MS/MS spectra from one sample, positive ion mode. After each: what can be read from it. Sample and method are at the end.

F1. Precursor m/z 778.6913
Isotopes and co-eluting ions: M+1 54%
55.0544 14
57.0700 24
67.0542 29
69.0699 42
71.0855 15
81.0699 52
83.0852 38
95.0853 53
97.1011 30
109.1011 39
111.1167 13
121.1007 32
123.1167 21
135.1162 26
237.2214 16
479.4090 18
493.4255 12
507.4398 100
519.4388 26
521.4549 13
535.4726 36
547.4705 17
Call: Lipid: TG 45:2 (C48H88O6, [M+NH4]+). It comes off at 23.7 min. CE 30.
Peaks:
- m/z 55.0544 C4H7+
- m/z 57.0700 C4H9+
- m/z 67.0542 C5H7+
- m/z 69.0699 C5H9+
- m/z 71.0855 C5H11+
- m/z 81.0699 C6H9+
- m/z 83.0852 C6H11+
- m/z 95.0853 C7H11+
- m/z 97.1011 C7H13+
- m/z 109.1011 C8H13+
- m/z 111.1167 C8H15+
- m/z 121.1007 C9H13+
- m/z 123.1167 C9H15+
- m/z 135.1162 C10H15+
- m/z 237.2214 C16H29O+
- m/z 479.4090 C30H55O4+
- m/z 493.4255 C31H57O4+
- m/z 507.4398 C32H59O4+
- m/z 519.4388 C33H59O4+
- m/z 521.4549 C33H61O4+
- m/z 535.4726 C34H63O4+
- m/z 547.4705 C35H63O4+

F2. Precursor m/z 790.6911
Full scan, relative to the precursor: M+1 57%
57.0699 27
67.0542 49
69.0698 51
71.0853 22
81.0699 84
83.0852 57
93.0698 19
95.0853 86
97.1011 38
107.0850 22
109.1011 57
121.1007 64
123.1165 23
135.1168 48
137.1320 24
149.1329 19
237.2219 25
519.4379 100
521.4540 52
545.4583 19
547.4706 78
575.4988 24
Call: [M+NH4]+ of TG 46:3, C49H88O6 (rule-based lipid annotation). It comes off at 23.7 min. CE 30.
Peaks:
- m/z 57.0699 C4H9+
- m/z 67.0542 C5H7+
- m/z 69.0698 C5H9+
- m/z 71.0853 C5H11+
- m/z 81.0699 C6H9+
- m/z 83.0852 C6H11+
- m/z 93.0698 C7H9+
- m/z 95.0853 C7H11+
- m/z 97.1011 C7H13+
- m/z 107.0850 C8H11+
- m/z 109.1011 C8H13+
- m/z 121.1007 C9H13+
- m/z 123.1165 C9H15+
- m/z 135.1168 C10H15+
- m/z 137.1320 C10H17+
- m/z 149.1329 C11H17+
- m/z 519.4379 C33H59O4+
- m/z 521.4540 C33H61O4+
- m/z 547.4706 C35H63O4+

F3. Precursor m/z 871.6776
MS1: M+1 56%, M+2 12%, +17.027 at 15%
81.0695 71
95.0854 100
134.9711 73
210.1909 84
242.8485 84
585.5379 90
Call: Best ion formula, uncertain: C55H92NaO6+. It comes off at 23.7 min. CE 30.
Peaks:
- m/z 81.0695 C6H9+
- m/z 95.0854 C7H11+
- m/z 585.5379 C43H69+

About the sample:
Sample origin: Mus musculus
MS platform: Thermo Q Exactive Orbitrap
Preparation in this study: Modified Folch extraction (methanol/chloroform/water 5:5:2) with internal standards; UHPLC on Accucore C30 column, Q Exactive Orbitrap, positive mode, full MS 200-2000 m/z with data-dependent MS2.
Sample metadata: dose: 100 uM; material: differentiated adipocytes (cultured cells); genotype: wild type; treatment: branched-chain fatty acid mix (iso-FA 16:0, iso-FA 17:0, anteiso-FA 17:0); strain: 3T3-L1; time: 96 h
Dataset: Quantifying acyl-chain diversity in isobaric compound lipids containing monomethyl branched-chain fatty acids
